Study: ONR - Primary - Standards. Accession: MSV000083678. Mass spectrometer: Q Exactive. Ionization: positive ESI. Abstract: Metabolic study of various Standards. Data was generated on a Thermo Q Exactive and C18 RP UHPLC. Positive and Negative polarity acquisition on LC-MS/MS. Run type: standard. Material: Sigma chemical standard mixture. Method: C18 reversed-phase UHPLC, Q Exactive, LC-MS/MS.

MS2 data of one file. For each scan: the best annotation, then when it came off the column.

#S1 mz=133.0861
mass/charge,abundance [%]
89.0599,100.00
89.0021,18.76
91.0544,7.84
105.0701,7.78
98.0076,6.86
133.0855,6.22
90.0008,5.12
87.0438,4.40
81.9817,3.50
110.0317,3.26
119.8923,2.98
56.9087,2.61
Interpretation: Assigned ions: 89.0599 C4H9O2+, 87.0438 C4H7O2+. Composition C6H13O3+; not identified further. May be an in-source fragment. Confidence 1.00. Retention time: 11.7 min.

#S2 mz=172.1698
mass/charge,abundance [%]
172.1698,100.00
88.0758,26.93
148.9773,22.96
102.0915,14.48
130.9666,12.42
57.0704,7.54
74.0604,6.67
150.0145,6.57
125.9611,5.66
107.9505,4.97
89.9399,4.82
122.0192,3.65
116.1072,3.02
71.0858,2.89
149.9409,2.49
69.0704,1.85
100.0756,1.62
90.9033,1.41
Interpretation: Main product ions: 102.0915 C5H12NO+, 88.0758 C4H10NO+. Likely formula C10H21NO ([M+H]+, ion C10H22NO+). Confidence 0.99. Retention time: 5.1 min.
Ranked candidates for C10H21NO [M+H]+: 0.48 Decanamide, CCCCCCCCCC(N)=O; 0.52 something else

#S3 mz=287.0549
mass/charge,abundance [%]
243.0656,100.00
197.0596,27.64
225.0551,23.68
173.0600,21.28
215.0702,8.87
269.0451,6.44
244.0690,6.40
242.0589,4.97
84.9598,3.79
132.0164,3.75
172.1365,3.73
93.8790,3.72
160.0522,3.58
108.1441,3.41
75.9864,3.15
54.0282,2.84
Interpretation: Fragments: 243.0656 C14H11O4+, 197.0596 C13H9O2+. Composition C15H11O6+; not identified further. Confidence 1.00. Retention time: 0.9 min.

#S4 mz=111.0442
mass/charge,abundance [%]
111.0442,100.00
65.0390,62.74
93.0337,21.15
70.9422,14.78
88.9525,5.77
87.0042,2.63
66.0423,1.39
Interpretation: Fragments: 93.0337 C6H5O+, 65.0390 C5H5+. Composition C6H7O2+; not identified further. May be an in-source fragment. Confidence 1.00. Retention time: 1.1 min.

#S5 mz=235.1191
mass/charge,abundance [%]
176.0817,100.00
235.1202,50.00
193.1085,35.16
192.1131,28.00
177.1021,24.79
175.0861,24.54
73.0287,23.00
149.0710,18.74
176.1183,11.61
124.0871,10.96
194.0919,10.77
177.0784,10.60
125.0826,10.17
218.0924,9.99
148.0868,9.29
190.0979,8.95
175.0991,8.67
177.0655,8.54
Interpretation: Fragments: 193.1085 C9H13N4O+, 192.1131 C10H14N3O+, 176.0817 C9H10N3O+. Ion formula probably C11H15N4O2+. Confidence 0.84. Retention time: 11.8 min.

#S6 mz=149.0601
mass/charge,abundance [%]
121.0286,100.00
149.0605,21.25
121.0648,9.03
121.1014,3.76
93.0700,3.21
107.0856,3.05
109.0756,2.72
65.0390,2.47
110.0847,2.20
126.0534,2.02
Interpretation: Peaks explained: 121.0648 C8H9O+, 121.0286 C7H5O2+. Composition C9H9O2+; not identified further. Confidence 1.00. Retention time: 5.6 min.

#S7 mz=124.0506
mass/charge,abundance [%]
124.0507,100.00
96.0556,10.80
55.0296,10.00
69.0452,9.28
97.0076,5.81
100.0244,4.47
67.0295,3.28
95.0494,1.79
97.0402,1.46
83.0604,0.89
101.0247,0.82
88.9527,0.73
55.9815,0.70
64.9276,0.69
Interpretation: Assigned ions: 96.0556 C4H6N3+, 69.0452 C3H5N2+, 55.0296 C2H3N2+. Likely formula C5H5N3O ([M+H]+, ion C5H6N3O+). Confidence 0.98. Retention time: 0.9 min.

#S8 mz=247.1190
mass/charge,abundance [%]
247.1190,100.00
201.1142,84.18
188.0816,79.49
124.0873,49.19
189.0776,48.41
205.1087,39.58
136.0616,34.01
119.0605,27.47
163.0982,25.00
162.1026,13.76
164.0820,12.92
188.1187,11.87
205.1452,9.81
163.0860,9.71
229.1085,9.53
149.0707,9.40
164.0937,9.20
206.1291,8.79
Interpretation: Peaks explained: 205.1087 C10H13N4O+, 201.1142 C11H13N4+, 189.0776 C9H9N4O+, 188.0816 C10H10N3O+, 124.0873 C6H10N3+, 119.0605 C7H7N2+. Composition C12H15N4O2+; not identified further. Confidence 0.93. Retention time: 11.7 min.

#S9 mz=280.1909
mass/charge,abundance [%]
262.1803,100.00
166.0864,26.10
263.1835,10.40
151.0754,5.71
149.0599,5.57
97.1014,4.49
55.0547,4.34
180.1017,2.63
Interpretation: Fragment formulas: 262.1803 C16H24NO2+, 180.1017 C10H14NO2+, 166.0864 C9H12NO2+, 151.0754 C9H11O2+, 97.1014 C7H13+, 55.0547 C4H7+. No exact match. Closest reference: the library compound, CCC=CCCCNCC(O)c1ccccc1 ([M+H]+ 234.1852), shifted by +46.0055 (+CH2O2). So [M+H]+ of C16H25NO3. The formula is firmer than the structure. Retention time: 3.0 min.

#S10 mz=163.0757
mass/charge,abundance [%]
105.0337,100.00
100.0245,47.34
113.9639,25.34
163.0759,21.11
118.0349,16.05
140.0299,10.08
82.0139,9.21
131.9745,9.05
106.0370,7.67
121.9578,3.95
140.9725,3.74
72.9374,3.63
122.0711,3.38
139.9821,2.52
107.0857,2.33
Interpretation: Composition C10H11O2+; not identified further. Confidence 0.98. Retention time: 6.5 min.
Ranked candidates: 0.30 Benzoylacetone, CC(=O)CC(=O)c1ccccc1 as [M+H]+; 0.07 Allyl benzoate, C=CCOC(=O)c1ccccc1 as [M+H]+; 0.05 3-hydroxypropyl benzoate, O=C(OCCCO)c1ccccc1 as [M+H-H2O]+; 0.04 2-hydroxypropyl benzoate, CC(O)COC(=O)c1ccccc1 as [M+H-H2O]+; 0.54 something else

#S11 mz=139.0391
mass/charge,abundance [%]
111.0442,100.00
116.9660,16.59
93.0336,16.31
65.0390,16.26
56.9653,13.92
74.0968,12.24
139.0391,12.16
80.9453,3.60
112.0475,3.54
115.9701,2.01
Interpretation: Assigned ions: 111.0442 C6H7O2+, 93.0336 C6H5O+. Composition C7H7O3+; not identified further. Confidence 0.98. Retention time: 1.1 min.
Ranked candidates for C7H6O3 [M+H]+: 0.18 3,6-dihydroxycyclohepta-2,4,6-trien-1-one, O=c1cc(O)ccc(O)c1; 0.05 O=c1ccc(O)ccc1O (in silico); 0.77 something else
